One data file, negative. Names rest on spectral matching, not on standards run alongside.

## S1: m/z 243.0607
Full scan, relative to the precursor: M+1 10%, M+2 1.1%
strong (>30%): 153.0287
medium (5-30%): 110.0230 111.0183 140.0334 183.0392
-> C9H12N2O6, seen as [M-H]-. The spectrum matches Pseudouridine, OCC1OC(c2cnc(O)nc2O)C(O)C1O (MSI level 2). Class: Nucleosides, nucleotides, and analogues > Nucleoside and nucleotide analogues. RT 5.5 min. Collision energy 35.

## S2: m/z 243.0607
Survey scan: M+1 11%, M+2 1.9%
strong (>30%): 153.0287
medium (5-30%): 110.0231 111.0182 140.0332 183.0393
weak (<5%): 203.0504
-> Putatively Pseudouridine (C9H12N2O6, [M-H]-): OCC1OC(c2cnc(O)nc2O)C(O)C1O. (Nucleosides, nucleotides, and analogues > Nucleoside and nucleotide analogues). RT 6.0 min. Collision energy 35.

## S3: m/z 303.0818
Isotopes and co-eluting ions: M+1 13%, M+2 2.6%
strong (>30%): 96.0073 128.0335 146.0441
medium (5-30%): 58.0283 102.0543 155.0444 182.0441
weak (<5%): 84.0438 96.9913 129.0176 226.0343 [C9H8NO6- (C2H7NO2 lost)]
-> [M-H]- of spaglumic acid (C11H16N2O8); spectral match. CC(=O)NC(CC(=O)O)C(=O)NC(CCC(=O)O)C(=O)O. Compound class: Carboxylic acids and derivatives. RT 9.8 min. Collision energy 35.

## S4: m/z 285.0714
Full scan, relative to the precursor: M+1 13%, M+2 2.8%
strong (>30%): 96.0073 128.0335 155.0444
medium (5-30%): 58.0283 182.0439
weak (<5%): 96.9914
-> The ion is C11H13N2O7-. Class: Carboxylic acids and derivatives. RT 10.0 min. Collision energy 35.

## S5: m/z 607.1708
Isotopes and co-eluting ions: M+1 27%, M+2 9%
strong (>30%): 96.0073 128.0335
medium (5-30%): 58.0283 146.0441 155.0444 182.0440 226.0343 285.0713 [C11H13N2O7-]
-> The ion is C22H31N4O16-. RT 10.0 min. Collision energy 35.
Chance of each structure for C11H16N2O8 [2M-H]-: spaglumic acid, CC(=O)NC(CC(=O)O)C(=O)NC(CCC(=O)O)C(=O)O, p=0.30 | CC(=O)NC(CC(=O)NC(CCC(=O)O)C(=O)O)C(=O)O, p=0.11 | something else, p=0.59

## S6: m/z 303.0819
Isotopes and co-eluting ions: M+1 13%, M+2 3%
strong (>30%): 96.0073 128.0335 146.0441 155.0445
medium (5-30%): 58.0283 102.0543 182.0442
weak (<5%): 96.9913 129.0175 226.0338 [C9H8NO6- (C2H7NO2 lost)]
-> Putatively spaglumic acid (C11H16N2O8, [M-H]-): O=C(NC(CCC(=O)O)C(=O)O)C(CC(=O)O)NC(C)=O. Class: Organic acids and derivatives / Carboxylic acids and derivatives. RT 10.2 min. Collision energy 35.

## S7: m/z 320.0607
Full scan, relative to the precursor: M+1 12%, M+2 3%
strong (>30%): 110.0230
medium (5-30%): 111.0070 128.0335 172.0596 240.0498 [C10H10NO6- (CH4O4 lost)]
weak (<5%): 86.0230 196.0598
-> Ion C11H14NO10-, likely [M-H]- of C11H15NO10; structure open. Class: Carboxylic acids and derivatives. RT 12.4 min. Collision energy 35.
Chance of each structure for C11H15NO10 [M-H]-: O=C(O)CCC(NC(=O)CC(O)(CC(=O)O)C(=O)O)C(=O)O, p=0.47 | O=C(O)CCC(NC(=O)C(O)(CC(=O)O)CC(=O)O)C(=O)O, p=0.30 | something else, p=0.23

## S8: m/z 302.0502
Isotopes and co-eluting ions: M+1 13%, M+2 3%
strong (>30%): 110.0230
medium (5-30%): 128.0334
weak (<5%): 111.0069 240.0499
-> Ion C11H12NO9-, likely [M-H]- of C11H13NO9; structure open. Class: Carboxylic acids and derivatives. RT 12.5 min. Collision energy 35.
Chance of each structure for C11H13NO9 [M-H]-: O=C(O)CCC(C(=O)O)N1C(=O)CC(O)(CC(=O)O)C1=O, p=0.12 | O=C(O)C=C(CC(=O)NC(CCC(=O)O)C(=O)O)C(=O)O (in silico), p=0.11 | something else, p=0.77

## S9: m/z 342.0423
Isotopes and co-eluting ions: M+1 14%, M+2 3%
strong (>30%): 166.0468 194.0418 238.0327 [C8H9NNaO6-]
medium (5-30%): 111.0070 [C3H4NaO3-] 168.0260 192.0260 212.0034 220.0214 [C8H7NNaO5-]
weak (<5%): 210.0229 212.0391 218.0417
-> Ion C11H13NNaO10-, likely [M+Na-2H]- of C11H15NO10; structure open. Class: Carboxylic acids and derivatives. Another ion of the same compound would help confirm this. RT 12.5 min. Collision energy 35.

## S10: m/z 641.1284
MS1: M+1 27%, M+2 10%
strong (>30%): 110.0229 128.0334 240.0497 [C10H10NO6-]
medium (5-30%): 111.0070 172.0596 196.0597 216.0499 [C8H10NO6-] 284.0395 [C11H10NO8-]
weak (<5%): 302.0500
-> Ion C22H29N2O20-, likely [2M-H]- of C11H15NO10; structure open. Class: Carboxylic acids and derivatives. Another ion of the same compound would help confirm this. RT 12.6 min. Collision energy 35.

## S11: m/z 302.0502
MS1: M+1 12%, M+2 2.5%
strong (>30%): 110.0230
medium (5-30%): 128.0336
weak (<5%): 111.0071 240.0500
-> Ion C11H12NO9-, likely [M-H]- of C11H13NO9; structure open. Class: Carboxylic acids and derivatives. RT 12.9 min. Collision energy 35.
Chance of each structure for C11H13NO9 [M-H]-: O=C(O)CCC(C(=O)O)N1C(=O)CC(O)(CC(=O)O)C1=O, p=0.12 | O=C(O)C=C(CC(=O)NC(CCC(=O)O)C(=O)O)C(=O)O (in silico), p=0.11 | something else, p=0.77

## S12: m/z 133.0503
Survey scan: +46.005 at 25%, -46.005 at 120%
strong (>30%): 133.0502 [C5H9O4- (precursor)]
medium (5-30%): 52.0184 73.0282 [C3H5O2- (C2H4O2 lost)] 105.0565 [C4H9O3- (CO lost)]
-> The ion is C5H9O4-. RT 18.6 min. Collision energy 35.

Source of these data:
Source: Mus musculus
Mass spectrometer: Thermo Q Exactive Orbitrap
Study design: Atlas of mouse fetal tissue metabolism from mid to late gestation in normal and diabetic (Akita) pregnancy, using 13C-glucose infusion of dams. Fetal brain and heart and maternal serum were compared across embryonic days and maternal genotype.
This injection: genotype: wild type dam; material: fetal brain; time: embryonic day 18; treatment: 13C-glucose infusion of dam for 3 hours; health: normal pregnancy (euglycemic)
Title: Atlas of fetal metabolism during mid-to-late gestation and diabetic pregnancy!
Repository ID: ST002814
